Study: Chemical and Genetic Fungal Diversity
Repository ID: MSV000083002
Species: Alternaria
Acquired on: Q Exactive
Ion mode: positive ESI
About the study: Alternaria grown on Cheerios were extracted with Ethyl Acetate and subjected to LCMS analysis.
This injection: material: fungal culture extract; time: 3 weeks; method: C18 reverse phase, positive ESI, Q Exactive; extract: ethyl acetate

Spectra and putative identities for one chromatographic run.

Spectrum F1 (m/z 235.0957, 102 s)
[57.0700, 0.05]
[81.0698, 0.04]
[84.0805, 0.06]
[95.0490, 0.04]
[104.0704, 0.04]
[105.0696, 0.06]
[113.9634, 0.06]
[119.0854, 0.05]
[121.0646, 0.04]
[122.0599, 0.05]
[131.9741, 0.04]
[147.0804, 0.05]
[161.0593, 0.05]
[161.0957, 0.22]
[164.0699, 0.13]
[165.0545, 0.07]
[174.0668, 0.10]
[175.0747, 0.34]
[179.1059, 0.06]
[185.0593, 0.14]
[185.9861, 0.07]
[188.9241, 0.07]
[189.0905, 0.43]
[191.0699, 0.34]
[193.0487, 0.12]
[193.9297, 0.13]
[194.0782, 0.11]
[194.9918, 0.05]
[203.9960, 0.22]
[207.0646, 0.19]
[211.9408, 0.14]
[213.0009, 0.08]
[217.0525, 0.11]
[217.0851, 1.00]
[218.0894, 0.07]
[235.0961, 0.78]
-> Ion formula C13H15O4+; adduct and structure open. (p = 1.00).
Annotated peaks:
m/z 235.0961 C13H15O4+ (precursor)
m/z 217.0851 C13H13O3+ (H2O lost)
m/z 207.0646 C11H11O4+ (C2H4 lost)
m/z 193.0487 C10H9O4+ (C3H6 lost)
m/z 191.0699 C11H11O3+ (C2H4O lost)
m/z 189.0905 C12H13O2+ (CH2O2 lost)
m/z 185.0593 C12H9O2+ (CH6O2 lost)
m/z 179.1059 C11H15O2+ (C2O2 lost)
m/z 175.0747 C11H11O2+ (C2H4O2 lost)
m/z 165.0545 C9H9O3+ (C4H6O lost)
m/z 161.0957 C11H13O+ (C2H2O3 lost)
m/z 161.0593 C10H9O2+ (C3H6O2 lost)
m/z 147.0804 C10H11O+ (C3H4O3 lost)
m/z 121.0646 C8H9O+
m/z 119.0854 C9H11+
m/z 105.0696 C8H9+
m/z 95.0490 C6H7O+
m/z 81.0698 C6H9+
m/z 57.0700 C4H9+

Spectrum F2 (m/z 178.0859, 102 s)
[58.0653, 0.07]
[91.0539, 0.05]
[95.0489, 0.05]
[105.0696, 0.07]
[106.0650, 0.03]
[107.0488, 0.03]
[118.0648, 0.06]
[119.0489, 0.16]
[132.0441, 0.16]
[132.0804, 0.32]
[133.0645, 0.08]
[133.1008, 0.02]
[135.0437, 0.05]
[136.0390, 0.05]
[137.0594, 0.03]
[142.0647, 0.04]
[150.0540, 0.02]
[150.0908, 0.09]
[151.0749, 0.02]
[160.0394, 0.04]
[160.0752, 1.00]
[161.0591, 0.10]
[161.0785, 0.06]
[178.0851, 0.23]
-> Ion formula C10H12NO2+; adduct and structure open. (p = 1.00).
Annotated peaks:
m/z 178.0851 C10H12NO2+ (precursor)
m/z 161.0591 C10H9O2+ (NH3 lost)
m/z 160.0752 C10H10NO+ (H2O lost)
m/z 150.0908 C9H12NO+ (CO lost)
m/z 136.0390 C7H6NO2+ (C3H6 lost)
m/z 135.0437 C8H7O2+ (C2H5N lost)
m/z 133.0645 C9H9O+ (CH3NO lost)
m/z 132.0804 C9H10N+ (CH2O2 lost)
m/z 132.0441 C8H6NO+ (C2H6O lost)
m/z 119.0489 C8H7O+ (C2H5NO lost)
m/z 118.0648 C8H8N+ (C2H4O2 lost)
m/z 105.0696 C8H9+ (C2H3NO2 lost)
m/z 95.0489 C6H7O+ (C4H5NO lost)
m/z 91.0539 C7H7+ (C3H5NO2 lost)
m/z 58.0653 C3H8N+

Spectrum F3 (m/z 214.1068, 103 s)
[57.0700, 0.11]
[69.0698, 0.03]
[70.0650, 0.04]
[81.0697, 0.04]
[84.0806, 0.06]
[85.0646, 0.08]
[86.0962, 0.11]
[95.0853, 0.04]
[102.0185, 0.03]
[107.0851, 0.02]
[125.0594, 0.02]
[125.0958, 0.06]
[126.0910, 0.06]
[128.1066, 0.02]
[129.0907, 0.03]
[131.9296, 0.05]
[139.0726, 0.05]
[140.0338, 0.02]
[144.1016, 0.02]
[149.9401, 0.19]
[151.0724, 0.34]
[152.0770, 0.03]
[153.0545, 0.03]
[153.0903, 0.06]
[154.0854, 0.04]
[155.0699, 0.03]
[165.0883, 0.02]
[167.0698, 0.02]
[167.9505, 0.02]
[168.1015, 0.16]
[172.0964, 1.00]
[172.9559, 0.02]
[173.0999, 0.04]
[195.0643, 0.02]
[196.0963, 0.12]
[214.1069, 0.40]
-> Ion formula C10H16NO4+; adduct and structure open. (p = 1.00).
Annotated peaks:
m/z 214.1069 C10H16NO4+ (precursor)
m/z 196.0963 C10H14NO3+ (H2O lost)
m/z 172.0964 C8H14NO3+ (C2H2O lost)
m/z 168.1015 C9H14NO2+ (CH2O2 lost)
m/z 154.0854 C8H12NO2+ (C2H4O2 lost)
m/z 153.0903 C9H13O2+ (CH3NO2 lost)
m/z 126.0910 C7H12NO+ (C3H4O3 lost)
m/z 125.0958 C8H13O+ (C2H3NO3 lost)
m/z 86.0962 C5H12N+
m/z 85.0646 C5H9O+
m/z 84.0806 C5H10N+
m/z 81.0697 C6H9+
m/z 70.0650 C4H8N+
m/z 57.0700 C4H9+

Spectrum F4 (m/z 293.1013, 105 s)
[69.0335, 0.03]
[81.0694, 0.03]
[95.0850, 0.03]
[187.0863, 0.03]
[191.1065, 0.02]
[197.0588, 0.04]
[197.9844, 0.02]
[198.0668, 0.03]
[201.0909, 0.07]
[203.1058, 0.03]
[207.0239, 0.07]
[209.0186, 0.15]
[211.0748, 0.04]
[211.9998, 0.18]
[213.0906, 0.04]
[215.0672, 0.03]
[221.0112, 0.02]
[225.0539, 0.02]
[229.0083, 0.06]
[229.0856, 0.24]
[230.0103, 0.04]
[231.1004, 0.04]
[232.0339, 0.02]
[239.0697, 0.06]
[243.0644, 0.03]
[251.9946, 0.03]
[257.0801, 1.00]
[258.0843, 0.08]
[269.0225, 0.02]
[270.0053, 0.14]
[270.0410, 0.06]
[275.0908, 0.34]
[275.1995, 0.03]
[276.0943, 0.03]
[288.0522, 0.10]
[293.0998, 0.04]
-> [M+H]+ of C15H16O6. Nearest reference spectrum Altenuene, COc1cc(O)c2c(c1)C1=CC(O)C(O)CC1(C)OC2=O; the fit is partial, so an isomer is as likely.
Annotated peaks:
m/z 293.0998 C15H17O6+ (precursor)
m/z 275.0908 C15H15O5+ (H2O lost)
m/z 257.0801 C15H13O4+ (2 H2O lost)
m/z 239.0697 C15H11O3+ (3 H2O lost)
m/z 231.1004 C14H15O3+ (CH2O3 lost)
m/z 229.0856 C14H13O3+ (CH2O2 + H2O lost)
m/z 225.0539 C14H9O3+ (CH8O3 lost)
m/z 213.0906 C14H13O2+ (CH4O4 lost)
m/z 211.0748 C14H11O2+ (CH6O4 lost)
m/z 203.1058 C13H15O2+ (C2H2O4 lost)
m/z 201.0909 C13H13O2+ (C2H4O4 lost)
m/z 197.0588 C13H9O2+ (C2H8O4 lost)
m/z 191.1065 C12H15O2+
m/z 69.0335 C4H5O+

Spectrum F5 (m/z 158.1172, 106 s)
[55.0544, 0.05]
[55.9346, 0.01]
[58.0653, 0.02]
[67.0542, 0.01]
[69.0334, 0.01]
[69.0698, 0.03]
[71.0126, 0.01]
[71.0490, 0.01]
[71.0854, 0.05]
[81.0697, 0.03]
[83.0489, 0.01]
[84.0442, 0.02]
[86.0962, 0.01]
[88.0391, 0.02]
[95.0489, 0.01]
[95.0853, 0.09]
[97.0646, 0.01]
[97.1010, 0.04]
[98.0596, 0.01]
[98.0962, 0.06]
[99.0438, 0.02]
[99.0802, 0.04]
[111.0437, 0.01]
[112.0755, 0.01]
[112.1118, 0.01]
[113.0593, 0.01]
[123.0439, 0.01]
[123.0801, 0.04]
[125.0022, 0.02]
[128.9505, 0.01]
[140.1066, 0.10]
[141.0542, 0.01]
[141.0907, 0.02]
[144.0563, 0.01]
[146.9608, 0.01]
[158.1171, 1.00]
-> Ion formula C8H16NO2+; adduct and structure open. (p = 0.98).
Annotated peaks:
m/z 158.1171 C8H16NO2+ (precursor)
m/z 141.0907 C8H13O2+ (NH3 lost)
m/z 140.1066 C8H14NO+ (H2O lost)
m/z 123.0801 C8H11O+ (H2O + NH3 lost)
m/z 113.0593 C6H9O2+ (C2H7N lost)
m/z 112.1118 C7H14N+ (CH2O2 lost)
m/z 112.0755 C6H10NO+ (C2H6O lost)
m/z 99.0802 C6H11O+ (C2H5NO lost)
m/z 99.0438 C5H7O2+ (C3H9N lost)
m/z 98.0962 C6H12N+ (C2H4O2 lost)
m/z 98.0596 C5H8NO+ (C3H8O lost)
m/z 97.1010 C7H13+ (CH3NO2 lost)
m/z 97.0646 C6H9O+ (C2H7NO lost)
m/z 95.0853 C7H11+ (CH5NO2 lost)
m/z 95.0489 C6H7O+ (C2H9NO lost)
m/z 88.0391 C3H6NO2+ (C5H10 lost)
m/z 86.0962 C5H12N+ (C3H4O2 lost)
m/z 84.0442 C4H6NO+ (C4H10O lost)
m/z 83.0489 C5H7O+ (C3H9NO lost)
m/z 81.0697 C6H9+ (C2H7NO2 lost)
m/z 71.0854 C5H11+ (C3H5NO2 lost)
m/z 71.0490 C4H7O+ (C4H9NO lost)
m/z 71.0126 C3H3O2+ (C5H13N lost)
m/z 69.0698 C5H9+ (C3H7NO2 lost)
m/z 69.0334 C4H5O+ (C4H11NO lost)
m/z 67.0542 C5H7+ (C3H9NO2 lost)
m/z 58.0653 C3H8N+
m/z 55.0544 C4H7+

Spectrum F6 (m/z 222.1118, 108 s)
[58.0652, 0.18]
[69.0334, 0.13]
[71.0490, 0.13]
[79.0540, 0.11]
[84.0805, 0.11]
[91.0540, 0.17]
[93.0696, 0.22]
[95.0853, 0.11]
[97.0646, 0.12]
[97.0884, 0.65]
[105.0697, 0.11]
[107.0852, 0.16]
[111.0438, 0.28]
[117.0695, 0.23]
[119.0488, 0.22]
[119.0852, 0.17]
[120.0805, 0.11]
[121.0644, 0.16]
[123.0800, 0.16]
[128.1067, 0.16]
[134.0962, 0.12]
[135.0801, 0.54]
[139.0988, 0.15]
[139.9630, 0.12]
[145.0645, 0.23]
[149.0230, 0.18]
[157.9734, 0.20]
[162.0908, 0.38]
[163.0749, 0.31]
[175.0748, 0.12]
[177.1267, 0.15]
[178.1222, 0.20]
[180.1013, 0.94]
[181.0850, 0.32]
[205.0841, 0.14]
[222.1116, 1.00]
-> Ion formula C12H16NO3+; adduct and structure open. (p = 0.98).
Annotated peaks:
m/z 222.1116 C12H16NO3+ (precursor)
m/z 181.0850 C10H13O3+ (C2H3N lost)
m/z 180.1013 C10H14NO2+ (C2H2O lost)
m/z 178.1222 C11H16NO+ (CO2 lost)
m/z 175.0748 C11H11O2+ (CH5NO lost)
m/z 163.0749 C10H11O2+ (C2H5NO lost)
m/z 162.0908 C10H12NO+ (C2H4O2 lost)
m/z 149.0230 C8H5O3+ (C4H11N lost)
m/z 145.0645 C10H9O+ (C2H7NO2 lost)
m/z 135.0801 C9H11O+ (C3H5NO2 lost)
m/z 134.0962 C9H12N+ (C3H4O3 lost)
m/z 123.0800 C8H11O+ (C4H5NO2 lost)
m/z 121.0644 C8H9O+
m/z 120.0805 C8H10N+
m/z 119.0852 C9H11+
m/z 119.0488 C8H7O+
m/z 117.0695 C9H9+
m/z 111.0438 C6H7O2+
m/z 107.0852 C8H11+
m/z 105.0697 C8H9+
m/z 97.0646 C6H9O+
m/z 95.0853 C7H11+
m/z 93.0696 C7H9+
m/z 91.0540 C7H7+
m/z 84.0805 C5H10N+
m/z 79.0540 C6H7+
m/z 71.0490 C4H7O+
m/z 69.0334 C4H5O+
m/z 58.0652 C3H8N+

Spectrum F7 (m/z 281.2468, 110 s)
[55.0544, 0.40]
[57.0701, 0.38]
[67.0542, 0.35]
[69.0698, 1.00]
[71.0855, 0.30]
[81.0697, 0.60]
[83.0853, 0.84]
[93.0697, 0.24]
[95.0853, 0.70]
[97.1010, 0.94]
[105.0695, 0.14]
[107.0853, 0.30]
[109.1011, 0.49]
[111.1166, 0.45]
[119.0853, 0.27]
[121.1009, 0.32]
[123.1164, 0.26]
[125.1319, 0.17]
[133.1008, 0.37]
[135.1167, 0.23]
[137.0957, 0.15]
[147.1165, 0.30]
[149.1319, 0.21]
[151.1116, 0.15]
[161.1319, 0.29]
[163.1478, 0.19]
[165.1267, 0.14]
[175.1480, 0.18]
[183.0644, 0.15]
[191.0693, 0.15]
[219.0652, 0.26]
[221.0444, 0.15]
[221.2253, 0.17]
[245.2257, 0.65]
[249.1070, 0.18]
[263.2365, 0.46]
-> Ion formula C18H33O2+; adduct and structure open. (p = 1.00).
Annotated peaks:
m/z 263.2365 C18H31O+ (H2O lost)
m/z 245.2257 C18H29+ (2 H2O lost)
m/z 221.2253 C16H29+ (C2H4O2 lost)
m/z 165.1267 C11H17O+
m/z 163.1478 C12H19+
m/z 151.1116 C10H15O+
m/z 149.1319 C11H17+
m/z 147.1165 C11H15+
m/z 137.0957 C9H13O+
m/z 135.1167 C10H15+
m/z 133.1008 C10H13+
m/z 125.1319 C9H17+
m/z 123.1164 C9H15+
m/z 121.1009 C9H13+
m/z 119.0853 C9H11+
m/z 111.1166 C8H15+
m/z 109.1011 C8H13+
m/z 107.0853 C8H11+
m/z 105.0695 C8H9+
m/z 97.1010 C7H13+
m/z 95.0853 C7H11+
m/z 93.0697 C7H9+
m/z 83.0853 C6H11+
m/z 81.0697 C6H9+
m/z 71.0855 C5H11+
m/z 69.0698 C5H9+
m/z 67.0542 C5H7+
m/z 57.0701 C4H9+
m/z 55.0544 C4H7+

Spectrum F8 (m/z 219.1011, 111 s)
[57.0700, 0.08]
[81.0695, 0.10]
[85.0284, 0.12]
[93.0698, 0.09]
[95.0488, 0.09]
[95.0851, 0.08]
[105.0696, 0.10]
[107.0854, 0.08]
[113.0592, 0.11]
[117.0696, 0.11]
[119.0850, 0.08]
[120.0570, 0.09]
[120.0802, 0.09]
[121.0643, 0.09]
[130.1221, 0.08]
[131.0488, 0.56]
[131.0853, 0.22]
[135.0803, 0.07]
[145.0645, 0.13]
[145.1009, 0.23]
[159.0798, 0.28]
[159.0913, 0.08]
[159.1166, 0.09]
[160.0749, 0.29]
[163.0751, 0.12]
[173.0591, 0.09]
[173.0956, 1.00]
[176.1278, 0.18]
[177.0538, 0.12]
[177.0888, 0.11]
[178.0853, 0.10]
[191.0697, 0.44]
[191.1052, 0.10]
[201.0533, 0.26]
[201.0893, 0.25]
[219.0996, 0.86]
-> Ion formula C13H15O3+; adduct and structure open. (p = 0.99).
Annotated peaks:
m/z 219.0996 C13H15O3+ (precursor)
m/z 191.1052 C12H15O2+ (CO lost)
m/z 191.0697 C11H11O3+ (C2H4 lost)
m/z 177.0538 C10H9O3+ (C3H6 lost)
m/z 173.0956 C12H13O+ (CH2O2 lost)
m/z 173.0591 C11H9O2+ (C2H6O lost)
m/z 163.0751 C10H11O2+ (C3H4O lost)
m/z 159.0798 C11H11O+ (C2H4O2 lost)
m/z 145.1009 C11H13+ (C2H2O3 lost)
m/z 145.0645 C10H9O+ (C3H6O2 lost)
m/z 135.0803 C9H11O+ (C4H4O2 lost)
m/z 131.0853 C10H11+ (C3H4O3 lost)
m/z 131.0488 C9H7O+ (C4H8O2 lost)
m/z 121.0643 C8H9O+ (C5H6O2 lost)
m/z 119.0850 C9H11+
m/z 117.0696 C9H9+
m/z 113.0592 C6H9O2+
m/z 107.0854 C8H11+
m/z 105.0696 C8H9+
m/z 95.0851 C7H11+
m/z 95.0488 C6H7O+
m/z 93.0698 C7H9+
m/z 85.0284 C4H5O2+
m/z 81.0695 C6H9+
m/z 57.0700 C4H9+

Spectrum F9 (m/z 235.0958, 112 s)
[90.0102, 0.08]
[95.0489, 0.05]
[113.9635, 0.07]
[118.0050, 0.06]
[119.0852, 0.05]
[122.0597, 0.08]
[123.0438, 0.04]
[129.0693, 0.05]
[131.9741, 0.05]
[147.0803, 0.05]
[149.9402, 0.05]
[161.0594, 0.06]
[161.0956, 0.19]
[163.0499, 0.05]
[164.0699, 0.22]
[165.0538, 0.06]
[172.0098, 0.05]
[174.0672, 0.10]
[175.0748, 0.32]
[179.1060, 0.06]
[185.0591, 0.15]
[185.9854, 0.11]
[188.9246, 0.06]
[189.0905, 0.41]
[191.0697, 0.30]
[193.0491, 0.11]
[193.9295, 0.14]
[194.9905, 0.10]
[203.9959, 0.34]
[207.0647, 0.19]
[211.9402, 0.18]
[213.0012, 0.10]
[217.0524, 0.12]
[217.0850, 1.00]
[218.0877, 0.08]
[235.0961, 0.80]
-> C13H15O4+; most likely C13H14O4 as [M+H]+. No structure assigned. (p = 0.91).
Annotated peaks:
m/z 235.0961 C13H15O4+ (precursor)
m/z 217.0850 C13H13O3+ (H2O lost)
m/z 207.0647 C11H11O4+ (C2H4 lost)
m/z 193.0491 C10H9O4+ (C3H6 lost)
m/z 191.0697 C11H11O3+ (C2H4O lost)
m/z 189.0905 C12H13O2+ (CH2O2 lost)
m/z 185.0591 C12H9O2+ (CH6O2 lost)
m/z 179.1060 C11H15O2+ (C2O2 lost)
m/z 175.0748 C11H11O2+ (C2H4O2 lost)
m/z 174.0672 C11H10O2+•
m/z 165.0538 C9H9O3+ (C4H6O lost)
m/z 161.0956 C11H13O+ (C2H2O3 lost)
m/z 161.0594 C10H9O2+ (C3H6O2 lost)
m/z 147.0803 C10H11O+ (C3H4O3 lost)
m/z 129.0693 C10H9+
m/z 123.0438 C7H7O2+
m/z 119.0852 C9H11+
m/z 95.0489 C6H7O+

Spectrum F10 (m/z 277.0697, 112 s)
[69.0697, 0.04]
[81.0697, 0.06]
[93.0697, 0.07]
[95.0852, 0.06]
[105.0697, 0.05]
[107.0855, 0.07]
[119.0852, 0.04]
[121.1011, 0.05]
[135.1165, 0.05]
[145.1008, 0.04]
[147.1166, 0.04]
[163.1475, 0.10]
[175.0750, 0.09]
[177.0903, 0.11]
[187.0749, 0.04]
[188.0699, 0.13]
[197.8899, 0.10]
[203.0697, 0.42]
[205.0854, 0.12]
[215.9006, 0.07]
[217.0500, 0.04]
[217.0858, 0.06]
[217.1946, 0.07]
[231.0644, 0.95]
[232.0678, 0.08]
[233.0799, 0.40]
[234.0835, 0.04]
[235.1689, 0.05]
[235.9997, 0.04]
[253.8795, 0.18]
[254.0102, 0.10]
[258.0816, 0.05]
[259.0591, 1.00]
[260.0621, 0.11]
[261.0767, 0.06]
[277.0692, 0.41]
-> Ion formula C14H13O6+; adduct and structure open. (p = 1.00).
Annotated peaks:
m/z 277.0692 C14H13O6+ (precursor)
m/z 259.0591 C14H11O5+ (H2O lost)
m/z 233.0799 C13H13O4+ (CO2 lost)
m/z 231.0644 C13H11O4+ (CH2O2 lost)
m/z 205.0854 C12H13O3+ (C2O3 lost)
m/z 203.0697 C12H11O3+ (C2H2O3 lost)
m/z 187.0749 C12H11O2+ (C2H2O4 lost)
m/z 177.0903 C11H13O2+ (C3O4 lost)
m/z 175.0750 C11H11O2+
m/z 105.0697 C8H9+
m/z 93.0697 C7H9+
m/z 81.0697 C6H9+

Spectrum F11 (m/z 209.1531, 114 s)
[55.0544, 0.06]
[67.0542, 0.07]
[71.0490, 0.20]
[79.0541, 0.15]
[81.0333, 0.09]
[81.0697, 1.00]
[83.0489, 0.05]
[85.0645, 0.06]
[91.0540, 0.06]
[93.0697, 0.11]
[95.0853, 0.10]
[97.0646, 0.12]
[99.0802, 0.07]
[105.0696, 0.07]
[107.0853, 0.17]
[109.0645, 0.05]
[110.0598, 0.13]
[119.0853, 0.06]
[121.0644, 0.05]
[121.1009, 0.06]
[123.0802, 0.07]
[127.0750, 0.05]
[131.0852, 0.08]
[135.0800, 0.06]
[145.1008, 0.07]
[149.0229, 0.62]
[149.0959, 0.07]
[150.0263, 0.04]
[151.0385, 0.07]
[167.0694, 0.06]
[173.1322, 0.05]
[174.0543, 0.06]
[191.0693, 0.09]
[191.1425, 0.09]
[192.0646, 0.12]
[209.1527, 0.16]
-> Ion formula C13H21O2+; adduct and structure open. (p = 1.00).
Annotated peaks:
m/z 209.1527 C13H21O2+ (precursor)
m/z 191.1425 C13H19O+ (H2O lost)
m/z 173.1322 C13H17+ (2 H2O lost)
m/z 149.0959 C10H13O+ (C3H8O lost)
m/z 145.1008 C11H13+ (C2H8O2 lost)
m/z 135.0800 C9H11O+ (C4H10O lost)
m/z 131.0852 C10H11+ (C3H10O2 lost)
m/z 127.0750 C7H11O2+ (C6H10 lost)
m/z 123.0802 C8H11O+ (C5H10O lost)
m/z 121.1009 C9H13+ (C4H8O2 lost)
m/z 121.0644 C8H9O+ (C5H12O lost)
m/z 119.0853 C9H11+ (C4H10O2 lost)
m/z 109.0645 C7H9O+
m/z 107.0853 C8H11+
m/z 105.0696 C8H9+
m/z 99.0802 C6H11O+
m/z 97.0646 C6H9O+
m/z 95.0853 C7H11+
m/z 93.0697 C7H9+
m/z 91.0540 C7H7+
m/z 85.0645 C5H9O+
m/z 83.0489 C5H7O+
m/z 81.0697 C6H9+
m/z 81.0333 C5H5O+
m/z 79.0541 C6H7+
m/z 71.0490 C4H7O+
m/z 67.0542 C5H7+
m/z 55.0544 C4H7+

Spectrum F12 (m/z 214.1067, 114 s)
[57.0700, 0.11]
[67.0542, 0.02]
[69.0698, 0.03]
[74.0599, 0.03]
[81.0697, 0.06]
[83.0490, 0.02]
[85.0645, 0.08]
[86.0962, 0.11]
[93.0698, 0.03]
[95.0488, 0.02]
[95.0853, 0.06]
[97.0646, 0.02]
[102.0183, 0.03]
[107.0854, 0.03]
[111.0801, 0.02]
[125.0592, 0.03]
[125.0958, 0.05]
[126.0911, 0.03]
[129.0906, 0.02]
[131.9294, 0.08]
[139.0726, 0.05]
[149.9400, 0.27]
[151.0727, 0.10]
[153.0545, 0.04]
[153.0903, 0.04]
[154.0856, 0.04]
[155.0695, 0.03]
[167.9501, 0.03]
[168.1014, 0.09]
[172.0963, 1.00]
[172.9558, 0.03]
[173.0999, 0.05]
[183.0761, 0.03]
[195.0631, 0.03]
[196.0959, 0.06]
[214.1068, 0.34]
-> C10H16NO4+; most likely C10H15NO4 as [M+H]+. No structure assigned. (p = 0.77).
Annotated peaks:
m/z 214.1068 C10H16NO4+ (precursor)
m/z 196.0959 C10H14NO3+ (H2O lost)
m/z 172.0963 C8H14NO3+ (C2H2O lost)
m/z 168.1014 C9H14NO2+ (CH2O2 lost)
m/z 125.0958 C8H13O+ (C2H3NO3 lost)
m/z 95.0853 C7H11+
m/z 86.0962 C5H12N+
m/z 85.0645 C5H9O+
m/z 81.0697 C6H9+
m/z 57.0700 C4H9+

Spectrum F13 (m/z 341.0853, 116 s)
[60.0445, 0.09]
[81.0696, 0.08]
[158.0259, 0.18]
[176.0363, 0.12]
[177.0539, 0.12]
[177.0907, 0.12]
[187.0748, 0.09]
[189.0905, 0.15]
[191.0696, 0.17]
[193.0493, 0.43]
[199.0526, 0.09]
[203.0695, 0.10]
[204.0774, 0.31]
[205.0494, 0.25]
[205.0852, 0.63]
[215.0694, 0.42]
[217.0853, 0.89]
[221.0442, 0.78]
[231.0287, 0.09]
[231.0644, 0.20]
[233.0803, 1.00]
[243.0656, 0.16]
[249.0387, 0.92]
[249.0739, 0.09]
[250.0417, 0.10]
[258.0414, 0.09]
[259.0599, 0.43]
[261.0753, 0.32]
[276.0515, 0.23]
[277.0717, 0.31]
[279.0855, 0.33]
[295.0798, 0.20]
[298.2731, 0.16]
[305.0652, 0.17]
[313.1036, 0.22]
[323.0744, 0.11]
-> C15H17O9+; most likely C15H16O9 as [M+H]+. No structure assigned. (p = 0.97).
Annotated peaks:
m/z 323.0744 C15H15O8+ (H2O lost)
m/z 305.0652 C15H13O7+ (2 H2O lost)
m/z 295.0798 C14H15O7+ (CH2O2 lost)
m/z 279.0855 C14H15O6+ (CH2O3 lost)
m/z 261.0753 C14H13O5+ (CH4O4 lost)
m/z 259.0599 C14H11O5+ (CH6O4 lost)
m/z 249.0387 C12H9O6+ (C3H8O3 lost)
m/z 233.0803 C13H13O4+
m/z 231.0644 C13H11O4+
m/z 231.0287 C12H7O5+
m/z 221.0442 C11H9O5+
m/z 217.0853 C13H13O3+
m/z 215.0694 C13H11O3+
m/z 205.0852 C12H13O3+
m/z 205.0494 C11H9O4+
m/z 204.0774 C12H12O3+•
m/z 203.0695 C12H11O3+
m/z 193.0493 C10H9O4+
m/z 191.0696 C11H11O3+
m/z 189.0905 C12H13O2+
m/z 187.0748 C12H11O2+
m/z 177.0907 C11H13O2+
m/z 177.0539 C10H9O3+
m/z 81.0696 C6H9+

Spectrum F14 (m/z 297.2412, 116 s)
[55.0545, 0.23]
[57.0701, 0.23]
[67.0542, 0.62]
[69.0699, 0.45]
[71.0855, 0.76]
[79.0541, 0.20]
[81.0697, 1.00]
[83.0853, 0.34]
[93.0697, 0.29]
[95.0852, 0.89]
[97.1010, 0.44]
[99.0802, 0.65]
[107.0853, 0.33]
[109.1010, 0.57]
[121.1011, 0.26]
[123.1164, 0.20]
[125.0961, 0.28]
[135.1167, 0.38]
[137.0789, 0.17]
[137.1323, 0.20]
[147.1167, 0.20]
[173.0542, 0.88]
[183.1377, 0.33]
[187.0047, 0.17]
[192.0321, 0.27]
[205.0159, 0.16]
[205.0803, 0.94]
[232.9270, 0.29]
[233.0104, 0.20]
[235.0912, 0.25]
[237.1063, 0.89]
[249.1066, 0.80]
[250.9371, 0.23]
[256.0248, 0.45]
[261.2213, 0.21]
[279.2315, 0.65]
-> Ion formula C18H33O3+; adduct and structure open. (p = 1.00).
Annotated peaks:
m/z 279.2315 C18H31O2+ (H2O lost)
m/z 261.2213 C18H29O+ (2 H2O lost)
m/z 183.1377 C11H19O2+
m/z 147.1167 C11H15+
m/z 137.1323 C10H17+
m/z 135.1167 C10H15+
m/z 125.0961 C8H13O+
m/z 123.1164 C9H15+
m/z 121.1011 C9H13+
m/z 109.1010 C8H13+
m/z 107.0853 C8H11+
m/z 99.0802 C6H11O+
m/z 97.1010 C7H13+
m/z 95.0852 C7H11+
m/z 93.0697 C7H9+
m/z 83.0853 C6H11+
m/z 81.0697 C6H9+
m/z 79.0541 C6H7+
m/z 71.0855 C5H11+
m/z 69.0699 C5H9+
m/z 67.0542 C5H7+
m/z 57.0701 C4H9+
m/z 55.0545 C4H7+

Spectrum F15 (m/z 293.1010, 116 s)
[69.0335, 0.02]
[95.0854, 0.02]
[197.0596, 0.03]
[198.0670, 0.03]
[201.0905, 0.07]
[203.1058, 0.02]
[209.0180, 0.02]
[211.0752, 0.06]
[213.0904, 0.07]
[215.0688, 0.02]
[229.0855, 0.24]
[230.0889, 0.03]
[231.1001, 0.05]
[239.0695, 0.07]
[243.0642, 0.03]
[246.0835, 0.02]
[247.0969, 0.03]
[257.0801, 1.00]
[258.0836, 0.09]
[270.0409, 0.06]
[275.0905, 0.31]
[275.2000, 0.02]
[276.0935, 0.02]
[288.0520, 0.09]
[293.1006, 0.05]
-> Formula C15H16O6, ion [M+H]+. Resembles Altenuene (COc1cc(O)c2c(c1)C1=CC(O)C(O)CC1(C)OC2=O) but not peak for peak; possibly an isomer.
Annotated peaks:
m/z 293.1006 C15H17O6+ (precursor)
m/z 275.0905 C15H15O5+ (H2O lost)
m/z 257.0801 C15H13O4+ (2 H2O lost)
m/z 239.0695 C15H11O3+ (3 H2O lost)
m/z 231.1001 C14H15O3+ (CH2O3 lost)
m/z 229.0855 C14H13O3+ (CH2O2 + H2O lost)
m/z 215.0688 C13H11O3+ (C2H6O3 lost)
m/z 213.0904 C14H13O2+ (CH4O4 lost)
m/z 211.0752 C14H11O2+ (CH6O4 lost)
m/z 203.1058 C13H15O2+ (C2H2O4 lost)
m/z 201.0905 C13H13O2+ (C2H4O4 lost)
m/z 197.0596 C13H9O2+ (C2H8O4 lost)

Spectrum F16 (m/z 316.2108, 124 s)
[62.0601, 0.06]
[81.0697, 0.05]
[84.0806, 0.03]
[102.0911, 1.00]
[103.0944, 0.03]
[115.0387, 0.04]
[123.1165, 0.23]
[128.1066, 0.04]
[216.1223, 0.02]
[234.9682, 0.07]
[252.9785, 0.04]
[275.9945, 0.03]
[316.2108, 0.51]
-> C16H30NO5+; most likely C16H29NO5 as [M+H]+. No structure assigned. (p = 0.90).
Annotated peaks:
m/z 316.2108 C16H30NO5+ (precursor)
m/z 123.1165 C9H15+
m/z 102.0911 C5H12NO+
m/z 81.0697 C6H9+
m/z 62.0601 C2H8NO+
Ranked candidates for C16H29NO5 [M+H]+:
0.11 COC(=O)CCC(=O)OCCN1C(C)(C)CC(O)CC1(C)C
0.03 CC1(C)CC(OC(=O)CCCC(=O)O)CC(C)(C)N1CCO (in silico)
0.03 COC(=O)CCC(=O)OC1CC(C)(C)N(CCO)C(C)(C)C1 (in silico)
0.83 none of these

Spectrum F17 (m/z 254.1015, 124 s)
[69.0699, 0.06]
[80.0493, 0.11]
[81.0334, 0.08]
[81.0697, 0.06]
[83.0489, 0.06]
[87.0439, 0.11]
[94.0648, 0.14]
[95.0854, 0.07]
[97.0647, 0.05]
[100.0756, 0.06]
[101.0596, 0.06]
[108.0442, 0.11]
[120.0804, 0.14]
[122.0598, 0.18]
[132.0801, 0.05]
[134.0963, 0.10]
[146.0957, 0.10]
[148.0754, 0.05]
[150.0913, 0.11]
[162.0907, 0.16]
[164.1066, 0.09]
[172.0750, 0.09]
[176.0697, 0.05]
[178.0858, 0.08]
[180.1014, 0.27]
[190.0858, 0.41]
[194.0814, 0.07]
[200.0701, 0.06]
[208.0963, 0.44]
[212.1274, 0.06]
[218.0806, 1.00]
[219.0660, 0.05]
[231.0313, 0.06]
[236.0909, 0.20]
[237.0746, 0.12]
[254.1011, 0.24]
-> Ion formula C12H16NO5+; adduct and structure open. (p = 1.00).
Annotated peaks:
m/z 254.1011 C12H16NO5+ (precursor)
m/z 237.0746 C12H13O5+ (NH3 lost)
m/z 236.0909 C12H14NO4+ (H2O lost)
m/z 218.0806 C12H12NO3+ (2 H2O lost)
m/z 208.0963 C11H14NO3+ (CH2O2 lost)
m/z 200.0701 C12H10NO2+ (3 H2O lost)
m/z 194.0814 C10H12NO3+ (C2H4O2 lost)
m/z 190.0858 C11H12NO2+ (CH2O2 + H2O lost)
m/z 180.1014 C10H14NO2+ (C2H2O3 lost)
m/z 178.0858 C10H12NO2+ (C2H4O3 lost)
m/z 176.0697 C10H10NO2+ (C2H6O3 lost)
m/z 172.0750 C11H10NO+ (CH6O4 lost)
m/z 164.1066 C10H14NO+ (C2H2O4 lost)
m/z 162.0907 C10H12NO+ (C2H4O4 lost)
m/z 150.0913 C9H12NO+
m/z 148.0754 C9H10NO+
m/z 146.0957 C10H12N+
m/z 134.0963 C9H12N+
m/z 132.0801 C9H10N+
m/z 122.0598 C7H8NO+
m/z 120.0804 C8H10N+
m/z 108.0442 C6H6NO+
m/z 101.0596 C5H9O2+
m/z 100.0756 C5H10NO+
m/z 97.0647 C6H9O+
m/z 95.0854 C7H11+
m/z 94.0648 C6H8N+
m/z 87.0439 C4H7O2+
m/z 83.0489 C5H7O+
m/z 81.0697 C6H9+
m/z 81.0334 C5H5O+
m/z 80.0493 C5H6N+
m/z 69.0699 C5H9+

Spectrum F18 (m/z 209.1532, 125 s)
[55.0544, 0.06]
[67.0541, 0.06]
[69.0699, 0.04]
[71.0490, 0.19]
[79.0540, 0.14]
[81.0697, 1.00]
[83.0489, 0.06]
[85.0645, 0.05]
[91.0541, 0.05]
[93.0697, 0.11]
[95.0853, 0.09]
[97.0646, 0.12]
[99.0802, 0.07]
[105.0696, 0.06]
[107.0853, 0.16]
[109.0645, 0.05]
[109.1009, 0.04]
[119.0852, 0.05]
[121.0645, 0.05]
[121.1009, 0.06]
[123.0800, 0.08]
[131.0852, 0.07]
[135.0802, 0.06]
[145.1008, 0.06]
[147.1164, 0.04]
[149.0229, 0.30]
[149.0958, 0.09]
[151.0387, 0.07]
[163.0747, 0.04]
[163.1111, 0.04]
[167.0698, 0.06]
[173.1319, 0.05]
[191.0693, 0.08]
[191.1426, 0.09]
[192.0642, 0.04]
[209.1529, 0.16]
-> Ion formula C13H21O2+; adduct and structure open. (p = 1.00).
Annotated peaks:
m/z 209.1529 C13H21O2+ (precursor)
m/z 191.1426 C13H19O+ (H2O lost)
m/z 173.1319 C13H17+ (2 H2O lost)
m/z 163.1111 C11H15O+ (C2H6O lost)
m/z 149.0958 C10H13O+ (C3H8O lost)
m/z 147.1164 C11H15+ (C2H6O2 lost)
m/z 145.1008 C11H13+ (C2H8O2 lost)
m/z 135.0802 C9H11O+ (C4H10O lost)
m/z 131.0852 C10H11+ (C3H10O2 lost)
m/z 123.0800 C8H11O+ (C5H10O lost)
m/z 121.1009 C9H13+ (C4H8O2 lost)
m/z 121.0645 C8H9O+ (C5H12O lost)
m/z 119.0852 C9H11+ (C4H10O2 lost)
m/z 109.1009 C8H13+
m/z 109.0645 C7H9O+
m/z 107.0853 C8H11+
m/z 105.0696 C8H9+
m/z 99.0802 C6H11O+
m/z 97.0646 C6H9O+
m/z 95.0853 C7H11+
m/z 93.0697 C7H9+
m/z 91.0541 C7H7+
m/z 85.0645 C5H9O+
m/z 83.0489 C5H7O+
m/z 81.0697 C6H9+
m/z 79.0540 C6H7+
m/z 71.0490 C4H7O+
m/z 67.0541 C5H7+
m/z 55.0544 C4H7+
